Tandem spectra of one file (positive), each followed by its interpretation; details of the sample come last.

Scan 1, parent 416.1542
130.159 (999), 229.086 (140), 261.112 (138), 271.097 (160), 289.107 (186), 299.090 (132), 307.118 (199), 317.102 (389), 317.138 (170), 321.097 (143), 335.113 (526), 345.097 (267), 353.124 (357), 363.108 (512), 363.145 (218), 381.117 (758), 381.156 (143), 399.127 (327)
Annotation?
Composition C18H26NO10+; not identified further. Retention 2.6 min.
Assigned peaks: 261.112 C15H17O4+; 271.097 C16H15O4+; 289.107 C16H17O5+; 299.090 C17H15O5+; 307.118 C16H19O6+; 317.102 C17H17O6+ (CH9NO4 lost); 321.097 C16H17O7+ (C2H9NO3 lost); 335.113 C17H19O7+ (CH7NO3 lost); 345.097 C18H17O7+ (H9NO3 lost); 353.124 C17H21O8+ (CH5NO2 lost); 363.108 C18H19O8+ (2 H2O + NH3 lost); 381.117 C18H21O9+ (H2O + NH3 lost)

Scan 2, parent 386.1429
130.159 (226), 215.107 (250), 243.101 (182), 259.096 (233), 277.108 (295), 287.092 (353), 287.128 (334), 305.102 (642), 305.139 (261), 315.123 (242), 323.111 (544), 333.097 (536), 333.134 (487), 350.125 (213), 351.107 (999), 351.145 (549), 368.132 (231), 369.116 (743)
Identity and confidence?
Ion C17H24NO9+, likely [M+NH4]+ of C17H20O9; structure open. Retention 2.6 min.
Assigned peaks: 215.107 C14H15O2+; 243.101 C15H15O3+; 259.096 C15H15O4+; 277.108 C15H17O5+; 287.092 C16H15O5+ (CH9NO4 lost); 305.102 C16H17O6+ (CH7NO3 lost); 333.097 C17H17O7+ (2 H2O + NH3 lost); 351.107 C17H19O8+ (H2O + NH3 lost)

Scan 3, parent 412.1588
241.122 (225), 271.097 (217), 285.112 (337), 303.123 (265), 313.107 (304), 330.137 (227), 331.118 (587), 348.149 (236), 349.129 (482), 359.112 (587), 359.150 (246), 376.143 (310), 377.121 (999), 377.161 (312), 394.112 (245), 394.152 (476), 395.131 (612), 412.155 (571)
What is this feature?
Unassigned. Retention 2.9 min.

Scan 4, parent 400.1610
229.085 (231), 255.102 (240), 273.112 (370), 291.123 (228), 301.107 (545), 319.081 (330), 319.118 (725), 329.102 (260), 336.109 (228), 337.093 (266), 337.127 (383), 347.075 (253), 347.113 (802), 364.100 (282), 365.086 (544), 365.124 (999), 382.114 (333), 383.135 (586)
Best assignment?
Composition C18H26NO9+; not identified further. Retention 2.5 min.
Assigned peaks: 255.102 C16H15O3+; 273.112 C16H17O4+; 291.123 C16H19O5+; 301.107 C17H17O5+ (CH9NO4 lost); 319.081 C16H15O7+ (C2H11NO2 lost); 319.118 C17H19O6+ (CH7NO3 lost); 329.102 C18H17O6+ (H9NO3 lost); 337.093 C16H17O8+ (C2H9NO lost); 337.127 C17H21O7+ (CH5NO2 lost); 347.113 C18H19O7+ (2 H2O + NH3 lost); 365.124 C18H21O8+ (H2O + NH3 lost); 383.135 C18H23O9+ (NH3 lost)

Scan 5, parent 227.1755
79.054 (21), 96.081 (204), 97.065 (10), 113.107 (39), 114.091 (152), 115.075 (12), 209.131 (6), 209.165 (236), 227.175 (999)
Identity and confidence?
Composition C12H23N2O2+; not identified further. Retention 2.3 min.
Assigned peaks: 79.054 C6H7+; 96.081 C6H10N+; 97.065 C6H9O+; 113.107 C6H13N2+; 114.091 C6H12NO+; 115.075 C6H11O2+; 209.165 C12H21N2O+ (H2O lost); 227.175 C12H23N2O2+ (precursor)

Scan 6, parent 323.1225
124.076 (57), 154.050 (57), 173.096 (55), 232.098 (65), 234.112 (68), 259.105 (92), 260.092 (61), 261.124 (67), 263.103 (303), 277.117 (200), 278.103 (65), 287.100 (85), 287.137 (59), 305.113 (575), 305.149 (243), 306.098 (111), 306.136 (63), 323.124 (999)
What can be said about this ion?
Composition C15H19N2O6+; not identified further. Retention 2.4 min.
Assigned peaks: 124.076 C7H10NO+; 154.050 C7H8NO3+; 173.096 C12H13O+; 232.098 C13H14NO3+ (C2H5NO3 lost); 234.112 C13H16NO3+ (C2H3NO3 lost); 259.105 C11H17NO6+•; 260.092 C14H14NO4+ (CH5NO2 lost); 261.124 C14H17N2O3+ (CH2O3 lost); 263.103 C13H15N2O4+ (C2H4O2 lost); 277.117 C14H17N2O4+ (CH2O2 lost); 278.103 C14H16NO5+ (CH3NO lost); 305.113 C15H17N2O5+ (H2O lost); 306.098 C15H16NO6+ (NH3 lost); 323.124 C15H19N2O6+ (precursor)

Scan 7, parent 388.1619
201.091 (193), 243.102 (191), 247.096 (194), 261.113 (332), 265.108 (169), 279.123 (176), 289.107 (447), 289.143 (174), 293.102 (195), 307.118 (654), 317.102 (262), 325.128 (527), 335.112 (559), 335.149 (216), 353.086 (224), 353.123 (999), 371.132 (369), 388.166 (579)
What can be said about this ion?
Ion C17H26NO9+, likely [M+NH4]+ of C17H22O9; structure open. Likely class: Prenol lipids. Retention 2.9 min.
Assigned peaks: 201.091 C13H13O2+; 243.102 C15H15O3+; 247.096 C14H15O4+; 261.113 C15H17O4+; 279.123 C15H19O5+; 289.107 C16H17O5+ (CH9NO4 lost); 293.102 C15H17O6+ (C2H9NO3 lost); 307.118 C16H19O6+ (CH7NO3 lost); 317.102 C17H17O6+ (H9NO3 lost); 325.128 C16H21O7+ (CH5NO2 lost); 335.112 C17H19O7+ (2 H2O + NH3 lost); 353.123 C17H21O8+ (H2O + NH3 lost)

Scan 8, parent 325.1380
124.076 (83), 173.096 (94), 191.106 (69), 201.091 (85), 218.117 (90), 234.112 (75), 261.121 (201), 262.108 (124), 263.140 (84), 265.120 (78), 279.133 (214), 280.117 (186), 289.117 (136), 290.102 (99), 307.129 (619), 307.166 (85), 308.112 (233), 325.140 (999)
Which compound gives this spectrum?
Composition C15H21N2O6+; not identified further. Retention 2.5 min.
Assigned peaks: 124.076 C7H10NO+; 173.096 C12H13O+; 191.106 C12H15O2+; 201.091 C13H13O2+; 218.117 C13H16NO2+; 234.112 C13H16NO3+ (C2H5NO3 lost); 262.108 C14H16NO4+ (CH5NO2 lost); 279.133 C14H19N2O4+ (CH2O2 lost); 280.117 C14H18NO5+ (CH3NO lost); 290.102 C15H16NO5+ (H2O + NH3 lost); 307.129 C15H19N2O5+ (H2O lost); 308.112 C15H18NO6+ (NH3 lost); 325.140 C15H21N2O6+ (precursor)

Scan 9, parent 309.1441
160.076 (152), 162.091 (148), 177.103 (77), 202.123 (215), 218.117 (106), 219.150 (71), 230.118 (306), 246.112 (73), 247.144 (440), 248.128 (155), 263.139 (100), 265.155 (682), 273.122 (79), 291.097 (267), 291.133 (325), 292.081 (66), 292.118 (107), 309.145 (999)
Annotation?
Composition C15H21N2O5+; not identified further. Retention 2.6 min.
Assigned peaks: 160.076 C10H10NO+; 162.091 C10H12NO+; 202.123 C13H16NO+; 218.117 C13H16NO2+ (C2H5NO3 lost); 219.150 C13H19N2O+ (C2H2O4 lost); 230.118 C14H16NO2+ (CH5NO3 lost); 246.112 C14H16NO3+ (CH5NO2 lost); 247.144 C14H19N2O2+ (CH2O3 lost); 248.128 C14H18NO3+ (CH3NO2 lost); 263.139 C14H19N2O3+ (CH2O2 lost); 265.155 C14H21N2O3+ (CO2 lost); 291.133 C15H19N2O4+ (H2O lost); 292.118 C15H18NO5+ (NH3 lost); 309.145 C15H21N2O5+ (precursor)

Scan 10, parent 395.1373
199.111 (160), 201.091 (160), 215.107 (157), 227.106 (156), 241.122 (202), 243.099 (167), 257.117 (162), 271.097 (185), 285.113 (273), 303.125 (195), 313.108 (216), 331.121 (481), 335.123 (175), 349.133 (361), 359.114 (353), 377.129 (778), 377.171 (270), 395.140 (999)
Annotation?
Formula only (level 4): ion C15H17F2N8O3+; adduct uncertain. Retention 2.7 min.
Assigned peaks: 271.097 C12H10FN7+•; 285.113 C13H12FN7+•; 331.121 C11H15F2N7O3+•; 349.133 C14H15F2N8O+ (CH2O2 lost); 359.114 C15H14FN7O3+•; 377.129 C15H15F2N8O2+ (H2O lost); 395.140 C15H17F2N8O3+ (precursor)

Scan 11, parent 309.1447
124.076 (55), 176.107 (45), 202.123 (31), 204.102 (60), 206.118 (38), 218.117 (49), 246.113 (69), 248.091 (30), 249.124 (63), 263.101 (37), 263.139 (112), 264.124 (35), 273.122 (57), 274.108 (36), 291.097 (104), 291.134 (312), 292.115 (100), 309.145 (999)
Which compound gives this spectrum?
Composition C15H21N2O5+; not identified further. Retention 2.4 min.
Assigned peaks: 124.076 C7H10NO+; 176.107 C11H14NO+; 202.123 C13H16NO+; 204.102 C12H14NO2+; 206.118 C12H16NO2+; 218.117 C13H16NO2+ (C2H5NO3 lost); 246.113 C14H16NO3+ (CH5NO2 lost); 248.091 C13H14NO4+ (C2H7NO lost); 249.124 C13H17N2O3+ (C2H4O2 lost); 263.139 C14H19N2O3+ (CH2O2 lost); 274.108 C15H16NO4+ (H2O + NH3 lost); 291.134 C15H19N2O4+ (H2O lost); 309.145 C15H21N2O5+ (precursor)

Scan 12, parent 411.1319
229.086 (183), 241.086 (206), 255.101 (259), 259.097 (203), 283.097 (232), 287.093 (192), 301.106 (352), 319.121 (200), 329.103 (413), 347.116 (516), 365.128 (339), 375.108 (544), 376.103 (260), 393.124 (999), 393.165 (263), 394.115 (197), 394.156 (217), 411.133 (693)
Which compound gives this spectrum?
Formula only (level 4): C15H16F2N8O4, [M+H]+. Retention 2.4 min.
Assigned peaks: 283.097 C7H13F2N6O4+; 301.106 C10H14FN6O4+; 329.103 C14H12FN7O2+•; 347.116 C14H13F2N8O+ (CH2O2 + H2O lost); 365.128 C14H15F2N8O2+ (CH2O2 lost); 375.108 C15H14FN7O4+•; 393.124 C15H15F2N8O3+ (H2O lost); 411.133 C15H17F2N8O4+ (precursor)

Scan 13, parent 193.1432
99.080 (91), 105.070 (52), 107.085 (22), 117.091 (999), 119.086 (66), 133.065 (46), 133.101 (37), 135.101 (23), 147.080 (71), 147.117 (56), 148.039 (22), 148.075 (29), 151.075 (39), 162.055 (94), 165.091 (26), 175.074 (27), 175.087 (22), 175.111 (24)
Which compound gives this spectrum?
Ion C9H21O4+, likely [M+H]+ of C9H20O4; structure open. Likely class: Organooxygen compounds. Retention 2.7 min.
Assigned peaks: 99.080 C6H11O+ (C3H10O3 lost); 105.070 C8H9+ (CH12O4 lost); 117.091 C6H13O2+ (C3H8O2 lost)

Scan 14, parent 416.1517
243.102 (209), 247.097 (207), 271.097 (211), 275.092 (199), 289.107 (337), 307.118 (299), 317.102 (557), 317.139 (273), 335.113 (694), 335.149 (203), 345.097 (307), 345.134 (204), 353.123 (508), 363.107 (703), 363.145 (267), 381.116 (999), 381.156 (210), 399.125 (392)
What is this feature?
No confident match or formula. Retention 2.7 min.

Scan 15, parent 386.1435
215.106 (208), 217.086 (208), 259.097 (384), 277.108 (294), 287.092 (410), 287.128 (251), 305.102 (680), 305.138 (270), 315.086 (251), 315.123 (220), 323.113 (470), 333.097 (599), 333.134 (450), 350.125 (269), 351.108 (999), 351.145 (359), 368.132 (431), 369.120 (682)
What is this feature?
Ion C17H24NO9+, likely [M+NH4]+ of C17H20O9; structure open. Retention 2.5 min.
Assigned peaks: 215.106 C14H15O2+; 217.086 C13H13O3+; 259.097 C15H15O4+; 277.108 C15H17O5+; 287.092 C16H15O5+ (CH9NO4 lost); 305.102 C16H17O6+ (CH7NO3 lost); 315.086 C17H15O6+ (H9NO3 lost); 323.113 C16H19O7+ (CH5NO2 lost); 333.097 C17H17O7+ (2 H2O + NH3 lost); 351.108 C17H19O8+ (H2O + NH3 lost)

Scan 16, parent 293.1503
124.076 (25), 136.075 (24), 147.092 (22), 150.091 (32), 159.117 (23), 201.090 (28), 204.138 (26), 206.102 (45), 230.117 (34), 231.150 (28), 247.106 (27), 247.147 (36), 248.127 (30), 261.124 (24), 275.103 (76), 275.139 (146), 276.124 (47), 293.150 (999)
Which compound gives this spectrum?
Composition C15H21N2O4+; not identified further. Retention 2.6 min.
Assigned peaks: 124.076 C7H10NO+; 136.075 C8H10NO+; 147.092 C9H11N2+; 150.091 C9H12NO+; 159.117 C12H15+; 201.090 C13H13O2+ (C2H8N2O2 lost); 204.138 C13H18NO+ (C2H3NO3 lost); 230.117 C14H16NO2+ (CH5NO2 lost); 231.150 C14H19N2O+ (CH2O3 lost); 261.124 C14H17N2O3+ (CH4O lost); 275.139 C15H19N2O3+ (H2O lost); 276.124 C15H18NO4+ (NH3 lost); 293.150 C15H21N2O4+ (precursor)

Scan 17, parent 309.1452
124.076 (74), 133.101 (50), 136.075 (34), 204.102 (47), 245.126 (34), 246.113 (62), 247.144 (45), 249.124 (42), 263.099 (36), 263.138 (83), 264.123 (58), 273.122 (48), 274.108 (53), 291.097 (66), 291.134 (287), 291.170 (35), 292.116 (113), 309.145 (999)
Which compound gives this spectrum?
Composition C15H21N2O5+; not identified further. Retention 2.5 min.
Assigned peaks: 124.076 C7H10NO+; 133.101 C10H13+; 136.075 C8H10NO+; 204.102 C12H14NO2+; 246.113 C14H16NO3+ (CH5NO2 lost); 247.144 C14H19N2O2+ (CH2O3 lost); 249.124 C13H17N2O3+ (C2H4O2 lost); 263.138 C14H19N2O3+ (CH2O2 lost); 264.123 C14H18NO4+ (CH3NO lost); 274.108 C15H16NO4+ (H2O + NH3 lost); 291.134 C15H19N2O4+ (H2O lost); 309.145 C15H21N2O5+ (precursor)

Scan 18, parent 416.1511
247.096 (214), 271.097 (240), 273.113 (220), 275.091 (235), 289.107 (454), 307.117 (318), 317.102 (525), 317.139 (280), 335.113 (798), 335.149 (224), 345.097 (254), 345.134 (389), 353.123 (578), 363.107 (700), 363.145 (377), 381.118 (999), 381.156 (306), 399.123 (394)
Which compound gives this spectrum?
Not annotated. Retention 2.8 min.

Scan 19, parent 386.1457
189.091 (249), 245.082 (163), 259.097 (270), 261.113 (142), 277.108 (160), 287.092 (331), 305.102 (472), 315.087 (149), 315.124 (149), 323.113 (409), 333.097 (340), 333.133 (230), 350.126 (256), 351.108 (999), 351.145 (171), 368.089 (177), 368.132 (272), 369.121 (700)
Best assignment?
Ion C17H24NO9+, likely [M+NH4]+ of C17H20O9; structure open. Retention 2.3 min.
Assigned peaks: 189.091 C12H13O2+; 259.097 C15H15O4+; 261.113 C15H17O4+; 277.108 C15H17O5+; 287.092 C16H15O5+ (CH9NO4 lost); 305.102 C16H17O6+ (CH7NO3 lost); 315.087 C17H15O6+ (H9NO3 lost); 323.113 C16H19O7+ (CH5NO2 lost); 333.097 C17H17O7+ (2 H2O + NH3 lost); 351.108 C17H19O8+ (H2O + NH3 lost)

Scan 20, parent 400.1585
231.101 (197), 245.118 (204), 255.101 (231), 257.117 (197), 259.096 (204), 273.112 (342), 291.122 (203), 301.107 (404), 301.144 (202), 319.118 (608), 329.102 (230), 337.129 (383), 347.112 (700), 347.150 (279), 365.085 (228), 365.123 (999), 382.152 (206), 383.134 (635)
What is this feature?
Ion C18H26NO9+, likely [M+NH4]+ of C18H22O9; structure open. Retention 2.8 min.
Assigned peaks: 231.101 C14H15O3+; 245.118 C15H17O3+; 255.101 C16H15O3+; 257.117 C16H17O3+; 259.096 C15H15O4+; 273.112 C16H17O4+; 291.122 C16H19O5+; 301.107 C17H17O5+ (CH9NO4 lost); 319.118 C17H19O6+ (CH7NO3 lost); 329.102 C18H17O6+ (H9NO3 lost); 337.129 C17H21O7+ (CH5NO2 lost); 347.112 C18H19O7+ (2 H2O + NH3 lost); 365.123 C18H21O8+ (H2O + NH3 lost); 383.134 C18H23O9+ (NH3 lost)

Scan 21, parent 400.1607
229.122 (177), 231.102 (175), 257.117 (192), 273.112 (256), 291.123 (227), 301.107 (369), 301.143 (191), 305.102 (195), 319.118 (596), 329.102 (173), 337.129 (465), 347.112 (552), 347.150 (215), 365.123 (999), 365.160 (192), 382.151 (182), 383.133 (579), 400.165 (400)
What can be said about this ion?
Composition C18H26NO9+; not identified further. Retention 2.9 min.
Assigned peaks: 229.122 C15H17O2+; 231.102 C14H15O3+; 257.117 C16H17O3+; 273.112 C16H17O4+; 291.123 C16H19O5+; 301.107 C17H17O5+ (CH9NO4 lost); 305.102 C16H17O6+ (C2H9NO3 lost); 319.118 C17H19O6+ (CH7NO3 lost); 329.102 C18H17O6+ (H9NO3 lost); 337.129 C17H21O7+ (CH5NO2 lost); 347.112 C18H19O7+ (2 H2O + NH3 lost); 365.123 C18H21O8+ (H2O + NH3 lost); 383.133 C18H23O9+ (NH3 lost); 400.165 C18H26NO9+ (precursor)

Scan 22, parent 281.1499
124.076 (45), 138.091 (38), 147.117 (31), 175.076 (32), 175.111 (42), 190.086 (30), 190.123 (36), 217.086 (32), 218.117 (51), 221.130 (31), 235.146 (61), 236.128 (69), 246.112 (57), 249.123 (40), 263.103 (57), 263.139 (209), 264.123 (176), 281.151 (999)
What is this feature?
Ion formula probably C14H21N2O4+. Retention 2.7 min.
Assigned peaks: 124.076 C7H10NO+; 138.091 C8H12NO+; 147.117 C11H15+; 175.076 C11H11O2+; 175.111 C12H15O+; 190.086 C11H12NO2+ (C3H9NO2 lost); 190.123 C12H16NO+ (C2H5NO3 lost); 217.086 C13H13O3+ (CH8N2O lost); 218.117 C13H16NO2+ (CH5NO2 lost); 236.128 C13H18NO3+ (CH3NO lost); 246.112 C14H16NO3+ (H2O + NH3 lost); 249.123 C13H17N2O3+ (CH4O lost); 263.139 C14H19N2O3+ (H2O lost); 264.123 C14H18NO4+ (NH3 lost); 281.151 C14H21N2O4+ (precursor)

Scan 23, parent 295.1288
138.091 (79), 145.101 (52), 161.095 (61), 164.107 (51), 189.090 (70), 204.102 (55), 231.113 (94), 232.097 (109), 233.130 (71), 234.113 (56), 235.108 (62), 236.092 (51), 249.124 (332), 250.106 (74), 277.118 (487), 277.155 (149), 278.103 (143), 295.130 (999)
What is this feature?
Composition C14H19N2O5+; not identified further. Retention 2.4 min.
Assigned peaks: 138.091 C8H12NO+; 145.101 C11H13+; 161.095 C11H13O+; 164.107 C10H14NO+; 204.102 C12H14NO2+ (C2H5NO3 lost); 231.113 C13H15N2O2+ (CH2O2 + H2O lost); 232.097 C13H14NO3+ (CH5NO2 lost); 234.113 C13H16NO3+ (CH3NO2 lost); 235.108 C12H15N2O3+ (C2H4O2 lost); 236.092 C12H14NO4+ (C2H5NO lost); 249.124 C13H17N2O3+ (CH2O2 lost); 277.118 C14H17N2O4+ (H2O lost); 278.103 C14H16NO5+ (NH3 lost); 295.130 C14H19N2O5+ (precursor)

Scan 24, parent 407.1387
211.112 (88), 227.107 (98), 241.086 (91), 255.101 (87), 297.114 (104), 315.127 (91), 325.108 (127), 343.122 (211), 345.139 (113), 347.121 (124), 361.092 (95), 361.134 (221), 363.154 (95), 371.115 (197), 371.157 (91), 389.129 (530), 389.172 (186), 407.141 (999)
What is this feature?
Level 4: C16H16F2N8O3 | [M+H]+. Retention 2.5 min.
Assigned peaks: 325.108 C15H12FN7O+•; 343.122 C15H13F2N8+ (CH2O2 + H2O lost); 345.139 C15H15F2N8+ (CH2O3 lost); 361.134 C15H15F2N8O+ (CH2O2 lost); 371.115 C16H14FN7O3+•; 389.129 C16H15F2N8O2+ (H2O lost); 407.141 C16H17F2N8O3+ (precursor)

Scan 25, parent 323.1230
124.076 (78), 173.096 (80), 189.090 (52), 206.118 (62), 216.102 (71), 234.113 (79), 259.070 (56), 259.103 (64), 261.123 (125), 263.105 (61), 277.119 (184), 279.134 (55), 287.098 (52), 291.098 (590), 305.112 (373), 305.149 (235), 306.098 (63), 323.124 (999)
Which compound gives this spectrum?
Composition C15H19N2O6+; not identified further. Retention 2.5 min.
Assigned peaks: 124.076 C7H10NO+; 173.096 C12H13O+; 189.090 C12H13O2+; 206.118 C12H16NO2+; 216.102 C13H14NO2+; 234.113 C13H16NO3+ (C2H3NO3 lost); 259.070 C13H11N2O4+ (C2H8O2 lost); 261.123 C14H17N2O3+ (CH2O3 lost); 277.119 C14H17N2O4+ (CH2O2 lost); 279.134 C14H19N2O4+ (CO2 lost); 291.098 C14H15N2O5+ (CH4O lost); 305.112 C15H17N2O5+ (H2O lost); 306.098 C15H16NO6+ (NH3 lost); 323.124 C15H19N2O6+ (precursor)

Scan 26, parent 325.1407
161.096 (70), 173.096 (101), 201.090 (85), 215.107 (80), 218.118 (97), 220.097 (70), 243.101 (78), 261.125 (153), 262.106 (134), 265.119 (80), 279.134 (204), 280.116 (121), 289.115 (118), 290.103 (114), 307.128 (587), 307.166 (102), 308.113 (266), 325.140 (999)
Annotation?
Composition C15H21N2O6+; not identified further. Retention 2.5 min.
Assigned peaks: 161.096 C11H13O+; 173.096 C12H13O+; 201.090 C13H13O2+; 215.107 C14H15O2+; 218.118 C13H16NO2+; 220.097 C12H14NO3+; 265.119 C13H17N2O4+ (C2H4O2 lost); 279.134 C14H19N2O4+ (CH2O2 lost); 290.103 C15H16NO5+ (H2O + NH3 lost); 307.128 C15H19N2O5+ (H2O lost); 308.113 C15H18NO6+ (NH3 lost); 325.140 C15H21N2O6+ (precursor)

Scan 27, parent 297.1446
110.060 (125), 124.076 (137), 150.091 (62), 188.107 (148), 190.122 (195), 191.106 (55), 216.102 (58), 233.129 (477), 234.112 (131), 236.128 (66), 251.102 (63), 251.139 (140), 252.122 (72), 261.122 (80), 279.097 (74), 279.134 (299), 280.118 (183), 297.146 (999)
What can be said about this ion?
Composition C14H21N2O5+; not identified further. Retention 2.4 min.
Assigned peaks: 110.060 C6H8NO+; 124.076 C7H10NO+; 150.091 C9H12NO+; 188.107 C12H14NO+; 190.122 C12H16NO+; 216.102 C13H14NO2+ (CH7NO3 lost); 233.129 C13H17N2O2+ (CH2O2 + H2O lost); 234.112 C13H16NO3+ (CH5NO2 lost); 236.128 C13H18NO3+ (CH3NO2 lost); 251.102 C12H15N2O4+ (C2H6O lost); 251.139 C13H19N2O3+ (CH2O2 lost); 252.122 C13H18NO4+ (CH3NO lost); 261.122 C14H17N2O3+ (2 H2O lost); 279.134 C14H19N2O4+ (H2O lost); 280.118 C14H18NO5+ (NH3 lost); 297.146 C14H21N2O5+ (precursor)

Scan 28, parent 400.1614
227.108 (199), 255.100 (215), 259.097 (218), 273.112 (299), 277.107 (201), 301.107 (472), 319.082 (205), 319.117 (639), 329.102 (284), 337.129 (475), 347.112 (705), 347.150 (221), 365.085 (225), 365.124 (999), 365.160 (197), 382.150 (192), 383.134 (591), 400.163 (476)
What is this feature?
Ion C18H26NO9+, likely [M+NH4]+ of C18H22O9; structure open. Retention 2.8 min.
Assigned peaks: 227.108 C15H15O2+; 259.097 C15H15O4+; 273.112 C16H17O4+; 277.107 C15H17O5+; 301.107 C17H17O5+ (CH9NO4 lost); 319.082 C16H15O7+ (C2H11NO2 lost); 319.117 C17H19O6+ (CH7NO3 lost); 329.102 C18H17O6+ (H9NO3 lost); 337.129 C17H21O7+ (CH5NO2 lost); 347.112 C18H19O7+ (2 H2O + NH3 lost); 365.124 C18H21O8+ (H2O + NH3 lost); 382.150 C18H24NO8+ (H2O lost); 383.134 C18H23O9+ (NH3 lost); 400.163 C18H26NO9+ (precursor)

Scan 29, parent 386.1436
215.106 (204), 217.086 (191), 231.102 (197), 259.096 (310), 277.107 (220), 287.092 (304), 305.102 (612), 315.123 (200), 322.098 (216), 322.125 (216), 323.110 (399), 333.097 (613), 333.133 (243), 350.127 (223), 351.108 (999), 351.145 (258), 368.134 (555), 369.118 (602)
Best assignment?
Composition C17H24NO9+; not identified further. Retention 2.4 min.
Assigned peaks: 215.106 C14H15O2+; 217.086 C13H13O3+; 231.102 C14H15O3+; 259.096 C15H15O4+; 277.107 C15H17O5+; 287.092 C16H15O5+ (CH9NO4 lost); 305.102 C16H17O6+ (CH7NO3 lost); 333.097 C17H17O7+ (2 H2O + NH3 lost); 351.108 C17H19O8+ (H2O + NH3 lost); 368.134 C17H22NO8+ (H2O lost); 369.118 C17H21O9+ (NH3 lost)

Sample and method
Source given for the study: environmental samples
Acquired on: Q Exactive
This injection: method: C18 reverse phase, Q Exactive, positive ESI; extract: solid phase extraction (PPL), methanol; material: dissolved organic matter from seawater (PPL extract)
Project: Lab ETNP 2017 and 2018
